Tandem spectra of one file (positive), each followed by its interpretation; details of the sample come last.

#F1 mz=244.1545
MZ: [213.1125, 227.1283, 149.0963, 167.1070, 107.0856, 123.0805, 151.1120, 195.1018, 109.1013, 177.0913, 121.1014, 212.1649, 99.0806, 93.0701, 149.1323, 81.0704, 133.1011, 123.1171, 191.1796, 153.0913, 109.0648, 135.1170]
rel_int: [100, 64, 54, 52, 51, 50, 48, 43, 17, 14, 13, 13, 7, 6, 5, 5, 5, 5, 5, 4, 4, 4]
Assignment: Ion formula C12H22NO4+; adduct and structure open. Observed at 498 s.
Peak formulas, by exact mass: 81.0704 C6H9+; 93.0701 C7H9+; 99.0806 C6H11O+; 107.0856 C8H11+; 109.1013 C8H13+; 121.1014 C9H13+; 123.0805 C8H11O+; 123.1171 C9H15+; 133.1011 C10H13+; 149.0963 C10H13O+; 149.1323 C11H17+; 151.1120 C10H15O+; 153.0913 C9H13O2+; 167.1070 C10H15O2+; 177.0913 C11H13O2+; 195.1018 C11H15O3+; 213.1125 C11H17O4+; 227.1283 C12H19O4+

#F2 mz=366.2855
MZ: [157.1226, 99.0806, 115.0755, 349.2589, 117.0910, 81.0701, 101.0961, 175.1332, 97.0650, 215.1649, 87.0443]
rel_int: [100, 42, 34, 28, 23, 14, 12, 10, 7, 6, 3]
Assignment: C18H40NO6+; most likely C18H36O6 as [M+NH4]+. No structure assigned. Observed at 500 s.
Peak formulas, by exact mass: 81.0701 C6H9+; 97.0650 C6H9O+; 99.0806 C6H11O+; 101.0961 C6H13O+; 115.0755 C6H11O2+; 117.0910 C6H13O2+; 157.1226 C9H17O2+; 175.1332 C9H19O3+; 349.2589 C18H37O6+
Chance of each structure for C18H36O6 [M+NH4]+: C=CCOCC(C)OCC(C)OCC(C)OCC(C)OCC(C)O 17%; CC1COC(C)COC(C)COC(C)COC(C)COC(C)CO1 11%; 1,5,9,13,17,21-hexaoxacyclotetracosane, C1COCCCOCCCOCCCOCCCOCCCOC1 7%; C=CCOC(C)COC(C)COC(C)COC(C)COC(C)CO 4%; something else 61%

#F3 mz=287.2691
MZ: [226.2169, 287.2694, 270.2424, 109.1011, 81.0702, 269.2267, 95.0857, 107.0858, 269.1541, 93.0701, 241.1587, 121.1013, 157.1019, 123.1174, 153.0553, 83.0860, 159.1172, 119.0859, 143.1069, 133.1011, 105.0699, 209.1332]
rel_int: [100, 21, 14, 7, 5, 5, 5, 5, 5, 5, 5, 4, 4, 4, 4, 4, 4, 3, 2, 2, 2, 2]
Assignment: C16H35N2O2+; most likely C16H34N2O2 as [M+H]+. No structure assigned. Observed at 500 s.
Peak formulas, by exact mass: 81.0702 C6H9+; 93.0701 C7H9+; 95.0857 C7H11+; 107.0858 C8H11+; 109.1011 C8H13+; 121.1013 C9H13+; 226.2169 C14H28NO+; 270.2424 C16H32NO2+; 287.2694 C16H35N2O2+ (precursor)
Chance of each structure for C16H34N2O2 [M+H]+: N-[2-(2-hydroxyethylamino)ethyl]dodecanamide, CCCCCCCCCCCC(=O)NCCNCCO 46%; something else 54%

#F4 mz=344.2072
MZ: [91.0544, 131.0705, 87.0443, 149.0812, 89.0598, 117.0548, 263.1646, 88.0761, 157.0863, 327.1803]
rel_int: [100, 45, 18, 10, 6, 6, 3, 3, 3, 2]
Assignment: Ion formula C17H30NO6+; adduct and structure open. Class: Benzene and substituted derivatives. Observed at 503 s.
Peak formulas, by exact mass: 87.0443 C4H7O2+; 89.0598 C4H9O2+; 91.0544 C7H7+; 117.0548 C5H9O3+; 131.0705 C6H11O3+; 149.0812 C6H13O4+

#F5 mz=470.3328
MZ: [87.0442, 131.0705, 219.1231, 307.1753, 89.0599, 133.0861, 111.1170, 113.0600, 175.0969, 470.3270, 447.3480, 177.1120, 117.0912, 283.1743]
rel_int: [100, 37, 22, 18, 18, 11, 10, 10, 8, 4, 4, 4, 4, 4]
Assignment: C22H48NO9+; most likely C22H44O9 as [M+NH4]+. No structure assigned. Observed at 503 s.
Peak formulas, by exact mass: 87.0442 C4H7O2+; 89.0599 C4H9O2+; 111.1170 C8H15+; 113.0600 C6H9O2+; 131.0705 C6H11O3+; 133.0861 C6H13O3+; 175.0969 C8H15O4+; 177.1120 C8H17O4+; 219.1231 C10H19O5+

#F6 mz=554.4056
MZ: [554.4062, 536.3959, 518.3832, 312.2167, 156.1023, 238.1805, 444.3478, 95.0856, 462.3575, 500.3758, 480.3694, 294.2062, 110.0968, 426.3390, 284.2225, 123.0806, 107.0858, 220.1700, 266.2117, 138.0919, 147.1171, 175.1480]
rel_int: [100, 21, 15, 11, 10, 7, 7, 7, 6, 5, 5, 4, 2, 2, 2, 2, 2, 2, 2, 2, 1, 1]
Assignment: Ion formula C31H56NO7+; adduct and structure open. Observed at 504 s.
Peak formulas, by exact mass: 95.0856 C7H11+; 107.0858 C8H11+; 110.0968 C7H12N+; 123.0806 C8H11O+; 138.0919 C8H12NO+; 147.1171 C11H15+; 156.1023 C8H14NO2+; 175.1480 C13H19+; 220.1700 C14H22NO+; 238.1805 C14H24NO2+; 266.2117 C16H28NO2+; 284.2225 C16H30NO3+; 294.2062 C17H28NO3+; 312.2167 C17H30NO4+; 444.3478 C28H46NO3+; 462.3575 C28H48NO4+; 480.3694 C28H50NO5+; 500.3758 C31H50NO4+; 518.3832 C31H52NO5+; 536.3959 C31H54NO6+; 554.4062 C31H56NO7+ (precursor)

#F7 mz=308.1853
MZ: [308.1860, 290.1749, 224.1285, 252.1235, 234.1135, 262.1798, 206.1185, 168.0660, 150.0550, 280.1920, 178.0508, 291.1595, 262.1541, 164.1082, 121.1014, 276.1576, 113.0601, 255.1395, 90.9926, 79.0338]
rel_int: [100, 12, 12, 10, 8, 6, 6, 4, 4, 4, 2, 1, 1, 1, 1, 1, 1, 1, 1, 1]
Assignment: C17H26NO4+; most likely C17H25NO4 as [M+H]+. No structure assigned. Observed at 507 s.
Peak formulas, by exact mass: 113.0601 C6H9O2+; 121.1014 C9H13+; 150.0550 C8H8NO2+; 168.0660 C8H10NO3+; 178.0508 C9H8NO3+; 206.1185 C12H16NO2+; 224.1285 C12H18NO3+; 234.1135 C13H16NO3+; 252.1235 C13H18NO4+; 262.1798 C16H24NO2+; 280.1920 C16H26NO3+; 290.1749 C17H24NO3+; 291.1595 C17H23O4+; 308.1860 C17H26NO4+ (precursor)

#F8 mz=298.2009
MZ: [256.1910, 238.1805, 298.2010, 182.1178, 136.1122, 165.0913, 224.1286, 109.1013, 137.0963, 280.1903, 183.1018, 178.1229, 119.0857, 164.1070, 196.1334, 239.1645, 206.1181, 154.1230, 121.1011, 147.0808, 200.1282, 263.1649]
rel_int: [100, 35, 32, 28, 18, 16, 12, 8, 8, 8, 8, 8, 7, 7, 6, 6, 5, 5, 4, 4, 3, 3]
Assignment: Best ion formula, uncertain: C16H28NO4+. Observed at 509 s.
Peak formulas, by exact mass: 109.1013 C8H13+; 119.0857 C9H11+; 121.1011 C9H13+; 136.1122 C9H14N+; 137.0963 C9H13O+; 147.0808 C10H11O+; 154.1230 C9H16NO+; 164.1070 C10H14NO+; 165.0913 C10H13O2+; 178.1229 C11H16NO+; 182.1178 C10H16NO2+; 183.1018 C10H15O3+; 196.1334 C11H18NO2+; 224.1286 C12H18NO3+; 238.1805 C14H24NO2+; 239.1645 C14H23O3+; 256.1910 C14H26NO3+; 280.1903 C16H26NO3+; 298.2010 C16H28NO4+ (precursor)

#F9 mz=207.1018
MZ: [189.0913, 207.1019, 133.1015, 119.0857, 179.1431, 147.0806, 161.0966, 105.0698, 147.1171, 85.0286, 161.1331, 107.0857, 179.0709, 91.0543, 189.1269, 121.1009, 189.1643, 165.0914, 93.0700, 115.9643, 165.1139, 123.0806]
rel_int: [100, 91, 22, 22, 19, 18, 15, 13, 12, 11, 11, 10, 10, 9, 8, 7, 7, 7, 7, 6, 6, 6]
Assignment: Ion formula C12H15O3+; adduct and structure open. Observed at 512 s.
Peak formulas, by exact mass: 85.0286 C4H5O2+; 91.0543 C7H7+; 93.0700 C7H9+; 105.0698 C8H9+; 107.0857 C8H11+; 119.0857 C9H11+; 121.1009 C9H13+; 123.0806 C8H11O+; 133.1015 C10H13+; 147.0806 C10H11O+; 161.0966 C11H13O+; 165.0914 C10H13O2+; 179.0709 C10H11O3+; 189.0913 C12H13O2+; 207.1019 C12H15O3+ (precursor)

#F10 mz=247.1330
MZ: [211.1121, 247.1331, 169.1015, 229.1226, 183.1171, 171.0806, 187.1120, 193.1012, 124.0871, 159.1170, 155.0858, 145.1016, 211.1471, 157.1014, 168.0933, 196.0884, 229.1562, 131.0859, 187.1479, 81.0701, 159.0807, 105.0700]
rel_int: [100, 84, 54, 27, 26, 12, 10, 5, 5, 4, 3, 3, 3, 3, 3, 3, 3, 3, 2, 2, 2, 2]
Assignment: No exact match. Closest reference: 14-Hydroxy-Parthenolide, C=C1C(=O)OC2C1CCC(CO)=CCCC1(C)OC21 ([M+H]+ 265.1434), shifted by -18.0106 (-H2O). Ion formula C15H19O3+. The scaffold is a hypothesis. Observed at 514 s.
Peak formulas, by exact mass: 81.0701 C6H9+; 105.0700 C8H9+; 131.0859 C10H11+; 145.1016 C11H13+; 155.0858 C12H11+; 157.1014 C12H13+; 159.0807 C11H11O+; 159.1170 C12H15+; 169.1015 C13H13+; 171.0806 C12H11O+; 183.1171 C14H15+; 187.1120 C13H15O+; 193.1012 C15H13+; 211.1121 C15H15O+; 229.1226 C15H17O2+; 247.1331 C15H19O3+ (precursor)

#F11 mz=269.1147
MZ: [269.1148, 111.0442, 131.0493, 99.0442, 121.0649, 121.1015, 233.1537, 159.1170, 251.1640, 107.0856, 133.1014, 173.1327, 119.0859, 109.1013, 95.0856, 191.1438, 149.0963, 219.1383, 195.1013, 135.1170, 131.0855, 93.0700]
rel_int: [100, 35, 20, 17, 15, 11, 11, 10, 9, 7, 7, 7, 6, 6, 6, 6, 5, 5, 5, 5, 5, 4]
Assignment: Ion formula C15H18NaO3+; adduct and structure open. This ion alone may not settle the call. Observed at 515 s.
Peak formulas, by exact mass: 93.0700 C7H9+; 95.0856 C7H11+; 99.0442 C5H7O2+; 107.0856 C8H11+; 109.1013 C8H13+; 111.0442 C6H7O2+; 119.0859 C9H11+; 121.0649 C8H9O+; 121.1015 C9H13+; 131.0493 C9H7O+; 131.0855 C10H11+; 133.1014 C10H13+; 135.1170 C10H15+; 149.0963 C10H13O+; 159.1170 C12H15+; 173.1327 C13H17+; 195.1013 C11H15O3+; 269.1148 C15H18NaO3+ (precursor)

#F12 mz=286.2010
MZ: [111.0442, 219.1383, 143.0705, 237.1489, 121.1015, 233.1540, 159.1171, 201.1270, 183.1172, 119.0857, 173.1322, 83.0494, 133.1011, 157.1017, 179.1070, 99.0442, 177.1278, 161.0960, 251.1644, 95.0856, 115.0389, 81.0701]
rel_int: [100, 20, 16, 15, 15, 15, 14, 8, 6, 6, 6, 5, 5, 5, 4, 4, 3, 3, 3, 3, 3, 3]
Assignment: Ion formula C15H28NO4+; adduct and structure open. Observed at 519 s.
Peak formulas, by exact mass: 83.0494 C5H7O+; 111.0442 C6H7O2+; 119.0857 C9H11+; 121.1015 C9H13+; 133.1011 C10H13+; 143.0705 C7H11O3+; 157.1017 C12H13+; 159.1171 C12H15+; 173.1322 C13H17+; 183.1172 C14H15+; 201.1270 C14H17O+; 219.1383 C14H19O2+; 233.1540 C15H21O2+; 237.1489 C14H21O3+

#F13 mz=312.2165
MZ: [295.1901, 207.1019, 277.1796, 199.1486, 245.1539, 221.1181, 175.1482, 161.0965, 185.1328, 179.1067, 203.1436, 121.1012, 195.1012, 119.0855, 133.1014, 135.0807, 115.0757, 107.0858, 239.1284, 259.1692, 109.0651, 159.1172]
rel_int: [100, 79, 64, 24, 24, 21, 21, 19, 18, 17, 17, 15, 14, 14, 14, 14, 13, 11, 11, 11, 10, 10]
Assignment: C17H30NO4+; most likely C17H26O4 as [M+NH4]+. No structure assigned. Observed at 520 s.
Peak formulas, by exact mass: 107.0858 C8H11+; 109.0651 C7H9O+; 115.0757 C6H11O2+; 119.0855 C9H11+; 121.1012 C9H13+; 133.1014 C10H13+; 135.0807 C9H11O+; 159.1172 C12H15+; 161.0965 C11H13O+; 175.1482 C13H19+; 179.1067 C11H15O2+; 185.1328 C14H17+; 195.1012 C11H15O3+; 199.1486 C15H19+; 203.1436 C14H19O+; 239.1284 C13H19O4+; 245.1539 C16H21O2+; 259.1692 C17H23O2+; 277.1796 C17H25O3+; 295.1901 C17H27O4+

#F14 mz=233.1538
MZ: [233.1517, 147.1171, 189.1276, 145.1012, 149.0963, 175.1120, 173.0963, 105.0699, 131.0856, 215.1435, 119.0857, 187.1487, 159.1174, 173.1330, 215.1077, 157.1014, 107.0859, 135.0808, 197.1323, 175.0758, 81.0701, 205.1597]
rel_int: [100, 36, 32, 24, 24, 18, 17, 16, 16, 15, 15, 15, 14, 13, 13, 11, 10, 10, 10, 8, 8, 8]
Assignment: Not annotated. Observed at 525 s.

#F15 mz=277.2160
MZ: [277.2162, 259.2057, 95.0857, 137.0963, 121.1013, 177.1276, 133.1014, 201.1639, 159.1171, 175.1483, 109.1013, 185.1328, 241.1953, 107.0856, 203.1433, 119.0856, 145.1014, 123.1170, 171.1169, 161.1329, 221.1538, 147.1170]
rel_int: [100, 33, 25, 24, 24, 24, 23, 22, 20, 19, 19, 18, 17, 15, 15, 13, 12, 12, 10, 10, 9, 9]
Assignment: Ion formula C18H29O2+; adduct and structure open. Observed at 530 s.
Peak formulas, by exact mass: 95.0857 C7H11+; 107.0856 C8H11+; 109.1013 C8H13+; 119.0856 C9H11+; 121.1013 C9H13+; 123.1170 C9H15+; 133.1014 C10H13+; 137.0963 C9H13O+; 145.1014 C11H13+; 147.1170 C11H15+; 159.1171 C12H15+; 161.1329 C12H17+; 175.1483 C13H19+; 177.1276 C12H17O+; 201.1639 C15H21+; 203.1433 C14H19O+; 221.1538 C14H21O2+; 241.1953 C18H25+; 259.2057 C18H27O+; 277.2162 C18H29O2+ (precursor)

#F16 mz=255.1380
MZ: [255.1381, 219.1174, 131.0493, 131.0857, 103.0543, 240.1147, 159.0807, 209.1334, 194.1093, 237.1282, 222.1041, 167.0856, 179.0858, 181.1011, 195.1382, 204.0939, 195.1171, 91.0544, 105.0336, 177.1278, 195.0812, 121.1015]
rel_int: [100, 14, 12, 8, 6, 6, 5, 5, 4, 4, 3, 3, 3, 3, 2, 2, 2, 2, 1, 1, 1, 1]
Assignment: Ion formula C17H19O2+; adduct and structure open. Observed at 530 s.
Peak formulas, by exact mass: 91.0544 C7H7+; 103.0543 C8H7+; 105.0336 C7H5O+; 121.1015 C9H13+; 131.0493 C9H7O+; 131.0857 C10H11+; 159.0807 C11H11O+; 167.0856 C13H11+; 179.0858 C14H11+; 181.1011 C14H13+; 194.1093 C15H14+•; 195.0812 C14H11O+; 195.1171 C15H15+; 204.0939 C16H12+•; 209.1334 C16H17+; 219.1174 C17H15+; 222.1041 C16H14O+•; 237.1282 C17H17O+; 240.1147 C16H16O2+•; 255.1381 C17H19O2+ (precursor)

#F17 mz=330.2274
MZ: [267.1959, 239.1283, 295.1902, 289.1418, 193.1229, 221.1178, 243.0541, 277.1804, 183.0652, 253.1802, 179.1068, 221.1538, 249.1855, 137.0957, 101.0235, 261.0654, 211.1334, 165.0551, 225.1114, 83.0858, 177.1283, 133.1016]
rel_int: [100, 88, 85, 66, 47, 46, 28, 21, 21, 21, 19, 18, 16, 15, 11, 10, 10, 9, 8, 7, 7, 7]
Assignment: C17H32NO5+; most likely C17H28O5 as [M+NH4]+. No structure assigned. Observed at 531 s.
Peak formulas, by exact mass: 83.0858 C6H11+; 101.0235 C4H5O3+; 133.1016 C10H13+; 137.0957 C9H13O+; 165.0551 C9H9O3+; 177.1283 C12H17O+; 179.1068 C11H15O2+; 211.1334 C12H19O3+; 221.1538 C14H21O2+; 249.1855 C16H25O2+; 253.1802 C15H25O3+; 267.1959 C16H27O3+; 277.1804 C17H25O3+; 295.1902 C17H27O4+

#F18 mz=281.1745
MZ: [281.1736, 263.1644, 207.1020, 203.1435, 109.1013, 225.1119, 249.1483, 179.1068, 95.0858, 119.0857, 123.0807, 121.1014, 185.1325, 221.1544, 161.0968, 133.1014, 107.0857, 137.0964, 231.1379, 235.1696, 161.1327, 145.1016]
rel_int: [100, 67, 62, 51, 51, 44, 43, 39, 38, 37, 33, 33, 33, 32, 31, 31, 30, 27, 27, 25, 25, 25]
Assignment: Ion formula C16H25O4+; adduct and structure open. Observed at 534 s.
Peak formulas, by exact mass: 95.0858 C7H11+; 107.0857 C8H11+; 109.1013 C8H13+; 119.0857 C9H11+; 121.1014 C9H13+; 123.0807 C8H11O+; 133.1014 C10H13+; 137.0964 C9H13O+; 145.1016 C11H13+; 161.0968 C11H13O+; 161.1327 C12H17+; 179.1068 C11H15O2+; 185.1325 C14H17+; 203.1435 C14H19O+; 207.1020 C12H15O3+; 221.1544 C14H21O2+; 225.1119 C12H17O4+; 231.1379 C15H19O2+; 235.1696 C15H23O2+; 249.1483 C15H21O3+; 263.1644 C16H23O3+; 281.1736 C16H25O4+ (precursor)

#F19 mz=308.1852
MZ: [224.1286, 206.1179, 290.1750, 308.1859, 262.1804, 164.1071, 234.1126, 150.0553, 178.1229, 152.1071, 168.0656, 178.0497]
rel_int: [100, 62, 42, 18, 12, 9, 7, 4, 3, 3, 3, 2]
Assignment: C17H26NO4+; most likely C17H25NO4 as [M+H]+. No structure assigned. Observed at 541 s.
Peak formulas, by exact mass: 150.0553 C8H8NO2+; 164.1071 C10H14NO+; 206.1179 C12H16NO2+; 224.1286 C12H18NO3+; 234.1126 C13H16NO3+; 262.1804 C16H24NO2+; 290.1750 C17H24NO3+; 308.1859 C17H26NO4+ (precursor)

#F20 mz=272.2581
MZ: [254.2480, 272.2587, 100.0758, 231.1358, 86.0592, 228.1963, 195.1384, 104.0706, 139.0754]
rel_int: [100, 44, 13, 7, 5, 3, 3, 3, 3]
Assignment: C16H34NO2+; most likely C16H33NO2 as [M+H]+. No structure assigned. Observed at 543 s.
Peak formulas, by exact mass: 86.0592 C4H8NO+; 100.0758 C5H10NO+; 254.2480 C16H32NO+; 272.2587 C16H34NO2+ (precursor)
Chance of each structure for C16H33NO2 [M+H]+: CCCCCCCCCCCCN1CCOC(O)C1 (in silico) 11%; something else 89%

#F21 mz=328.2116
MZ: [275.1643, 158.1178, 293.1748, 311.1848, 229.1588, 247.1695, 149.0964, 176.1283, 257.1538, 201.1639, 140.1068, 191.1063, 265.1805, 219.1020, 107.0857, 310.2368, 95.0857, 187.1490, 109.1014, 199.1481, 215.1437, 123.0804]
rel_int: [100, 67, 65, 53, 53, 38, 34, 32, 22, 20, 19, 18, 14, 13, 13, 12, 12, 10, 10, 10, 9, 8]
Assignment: Ion formula C17H30NO5+; adduct and structure open. Observed at 544 s.
Peak formulas, by exact mass: 95.0857 C7H11+; 107.0857 C8H11+; 109.1014 C8H13+; 123.0804 C8H11O+; 149.0964 C10H13O+; 158.1178 C8H16NO2+; 176.1283 C8H18NO3+; 187.1490 C14H19+; 199.1481 C15H19+; 201.1639 C15H21+; 215.1437 C15H19O+; 229.1588 C16H21O+; 247.1695 C16H23O2+; 257.1538 C17H21O2+; 265.1805 C16H25O3+; 275.1643 C17H23O3+; 293.1748 C17H25O4+; 311.1848 C17H27O5+

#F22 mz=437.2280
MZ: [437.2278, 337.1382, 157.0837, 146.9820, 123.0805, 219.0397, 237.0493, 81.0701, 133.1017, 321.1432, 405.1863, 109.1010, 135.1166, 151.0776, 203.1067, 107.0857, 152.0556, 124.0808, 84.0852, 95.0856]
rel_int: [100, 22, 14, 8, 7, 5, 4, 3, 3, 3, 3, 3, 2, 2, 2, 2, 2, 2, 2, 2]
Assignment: C18H39NaO8P+; most likely C18H39O8P as [M+Na]+. No structure assigned. Class: Organic phosphoric acids and derivatives. Observed at 546 s.
Peak formulas, by exact mass: 81.0701 C6H9+; 95.0856 C7H11+; 107.0857 C8H11+; 109.1010 C8H13+; 123.0805 C8H11O+; 133.1017 C10H13+; 135.1166 C10H15+; 146.9820 C2H5NaO4P+; 157.0837 C6H14NaO3+; 203.1067 C13H15O2+; 219.0397 C6H13NaO5P+; 237.0493 C6H15NaO6P+; 321.1432 C12H27NaO6P+; 337.1382 C12H27NaO7P+; 437.2278 C18H39NaO8P+ (precursor)
Chance of each structure for C18H39O8P [M+Na]+: bis(2-butoxyethyl) 2-(3-hydroxybutoxy)ethyl phosphate, CCCCOCCOP(=O)(OCCOCCCC)OCCOCCC(C)O 9%; bis(2-butoxyethyl) 2-(4-hydroxybutoxy)ethyl phosphate, CCCCOCCOP(=O)(OCCOCCCC)OCCOCCCCO 9%; something else 82%

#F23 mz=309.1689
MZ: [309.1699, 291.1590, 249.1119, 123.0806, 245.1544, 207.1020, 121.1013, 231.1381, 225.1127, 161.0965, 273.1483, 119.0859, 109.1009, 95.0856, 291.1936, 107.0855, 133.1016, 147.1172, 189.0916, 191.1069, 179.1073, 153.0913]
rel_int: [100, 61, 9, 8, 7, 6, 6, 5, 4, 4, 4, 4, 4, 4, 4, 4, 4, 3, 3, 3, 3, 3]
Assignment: C17H25O5+; most likely C17H24O5 as [M+H]+. No structure assigned. Observed at 550 s.
Peak formulas, by exact mass: 95.0856 C7H11+; 107.0855 C8H11+; 109.1009 C8H13+; 119.0859 C9H11+; 121.1013 C9H13+; 123.0806 C8H11O+; 133.1016 C10H13+; 147.1172 C11H15+; 153.0913 C9H13O2+; 161.0965 C11H13O+; 179.1073 C11H15O2+; 189.0916 C12H13O2+; 191.1069 C12H15O2+; 207.1020 C12H15O3+; 225.1127 C12H17O4+; 231.1381 C15H19O2+; 245.1544 C16H21O2+; 249.1119 C14H17O4+; 273.1483 C17H21O3+; 291.1590 C17H23O4+; 309.1699 C17H25O5+ (precursor)

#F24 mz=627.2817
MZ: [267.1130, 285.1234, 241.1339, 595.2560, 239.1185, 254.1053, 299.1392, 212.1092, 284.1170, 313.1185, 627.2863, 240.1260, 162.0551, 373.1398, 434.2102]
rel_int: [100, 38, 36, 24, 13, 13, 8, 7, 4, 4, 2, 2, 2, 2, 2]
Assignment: C35H39N4O7+; most likely C35H38N4O7 as [M+H]+. No structure assigned. Class: Tetrapyrroles and derivatives. Observed at 550 s.
Peak formulas, by exact mass: 239.1185 C15H15N2O+; 241.1339 C15H17N2O+; 254.1053 C15H14N2O2+•; 267.1130 C16H15N2O2+; 285.1234 C16H17N2O3+; 299.1392 C17H19N2O3+; 595.2560 C34H35N4O6+; 627.2863 C35H39N4O7+ (precursor)
Chance of each structure for C35H38N4O7 [M+H]+: C=CC1=C(C)C(=Cc2[nH]c(C3c4[nH]c(Cc5[nH]c(C=O)c(C)c5CC)c(C)c4C(=O)C3C(=O)OC)c(CCC(=O)O)c2C)NC1=O 16%; C=CC1=C(C)C(O)=NC1=Cc1[nH]c(C=C2N=C(C=C3N=C(O)C(C=C)=C3C)C(C)=C2CC(O)C(=O)OC)c(CCC(=O)OC)c1C (in silico) 7%; something else 77%

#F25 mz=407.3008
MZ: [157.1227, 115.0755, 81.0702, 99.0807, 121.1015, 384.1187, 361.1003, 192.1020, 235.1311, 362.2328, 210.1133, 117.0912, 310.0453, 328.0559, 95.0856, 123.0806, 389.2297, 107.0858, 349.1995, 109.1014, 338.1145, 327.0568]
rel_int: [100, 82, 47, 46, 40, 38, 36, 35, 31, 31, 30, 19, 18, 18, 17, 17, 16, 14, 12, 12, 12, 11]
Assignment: Ion formula C21H43O7+; adduct and structure open. This ion alone may not settle the call. Observed at 554 s.
Peak formulas, by exact mass: 81.0702 C6H9+; 95.0856 C7H11+; 99.0807 C6H11O+; 107.0858 C8H11+; 109.1014 C8H13+; 115.0755 C6H11O2+; 117.0912 C6H13O2+; 121.1015 C9H13+; 123.0806 C8H11O+; 157.1227 C9H17O2+

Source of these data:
Organism or sample type: Pseudo-nitzschia delicatissima
Instrument: Q-Exactive
Study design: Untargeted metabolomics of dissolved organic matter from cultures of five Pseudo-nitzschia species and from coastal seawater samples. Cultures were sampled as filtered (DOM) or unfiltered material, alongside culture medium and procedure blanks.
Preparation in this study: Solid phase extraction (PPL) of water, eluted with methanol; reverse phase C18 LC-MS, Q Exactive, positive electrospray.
Material: culture dissolved organic matter
Extract: filtered (DOM)
Dataset: Pseudonitzschia Metabolomes
Repository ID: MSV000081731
